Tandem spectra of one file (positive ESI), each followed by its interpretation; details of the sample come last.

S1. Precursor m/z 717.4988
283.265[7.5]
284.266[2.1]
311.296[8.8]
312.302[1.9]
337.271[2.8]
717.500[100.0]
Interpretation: Unknown. It comes off at 12.4 min.

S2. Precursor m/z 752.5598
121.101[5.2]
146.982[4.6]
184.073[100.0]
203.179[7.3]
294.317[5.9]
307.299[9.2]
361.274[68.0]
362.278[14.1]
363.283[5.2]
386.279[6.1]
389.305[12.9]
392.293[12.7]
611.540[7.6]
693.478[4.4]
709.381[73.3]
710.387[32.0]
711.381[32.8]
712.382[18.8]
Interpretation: Ion formula C43H79NO7P+; adduct and structure open. Class: Glycerophospholipids. It comes off at 13.2 min.
Peaks: 693.478: C40H70O7P+ (loss of C3H9N); 611.540: C41H71O3+; 389.305: C25H41O3+; 386.279: C21H41NO3P+; 361.274: C23H37O3+; 307.299: C21H39O+; 294.317: C20H40N+; 203.179: C15H23+; 184.073: C5H15NO4P+; 121.101: C9H13+

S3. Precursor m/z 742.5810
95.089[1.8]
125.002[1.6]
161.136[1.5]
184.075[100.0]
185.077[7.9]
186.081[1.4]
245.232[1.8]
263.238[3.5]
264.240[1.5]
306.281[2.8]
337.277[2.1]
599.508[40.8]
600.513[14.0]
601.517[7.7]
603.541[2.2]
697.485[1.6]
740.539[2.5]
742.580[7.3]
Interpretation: C42H81NO7P+; most likely C42H80NO7P as [M+H]+. No structure assigned. It comes off at 10.7 min.
Peaks: 742.580: precursor; 601.517: C39H69O4+; 599.508: C39H67O4+

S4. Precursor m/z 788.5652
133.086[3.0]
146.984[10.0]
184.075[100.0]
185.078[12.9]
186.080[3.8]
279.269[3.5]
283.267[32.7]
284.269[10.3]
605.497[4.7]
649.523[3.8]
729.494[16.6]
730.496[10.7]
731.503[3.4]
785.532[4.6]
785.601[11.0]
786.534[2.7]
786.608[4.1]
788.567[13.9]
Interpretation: Unassigned. It comes off at 11.6 min.

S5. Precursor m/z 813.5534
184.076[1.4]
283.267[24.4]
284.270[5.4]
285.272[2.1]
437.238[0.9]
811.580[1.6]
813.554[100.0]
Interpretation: No confident match or formula. It comes off at 11.7 min.

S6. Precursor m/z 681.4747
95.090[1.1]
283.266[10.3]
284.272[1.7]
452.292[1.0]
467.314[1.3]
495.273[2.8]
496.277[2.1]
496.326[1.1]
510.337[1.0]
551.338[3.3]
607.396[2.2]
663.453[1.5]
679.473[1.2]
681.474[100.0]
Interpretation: No annotation. It comes off at 11.9 min.

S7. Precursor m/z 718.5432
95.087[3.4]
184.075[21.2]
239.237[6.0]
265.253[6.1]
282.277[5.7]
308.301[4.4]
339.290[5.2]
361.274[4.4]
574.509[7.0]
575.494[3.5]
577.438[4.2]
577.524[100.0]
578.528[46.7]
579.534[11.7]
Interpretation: Ion formula C39H77NO8P+; adduct and structure open. Class: Glycerophospholipids. It comes off at 10.8 min.
Peaks: 577.524: C37H69O4+; 361.274: C23H37O3+; 339.290: C21H39O3+; 282.277: C18H36NO+; 265.253: C18H33O+; 239.237: C16H31O+

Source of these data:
Source given for the study: food metagenome
MS platform: maXis
Study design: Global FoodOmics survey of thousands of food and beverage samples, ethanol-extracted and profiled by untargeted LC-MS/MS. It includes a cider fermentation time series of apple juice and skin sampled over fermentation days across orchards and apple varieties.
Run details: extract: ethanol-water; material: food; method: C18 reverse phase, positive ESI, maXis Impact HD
Data set: GFOP - Food - Plate1-26;28
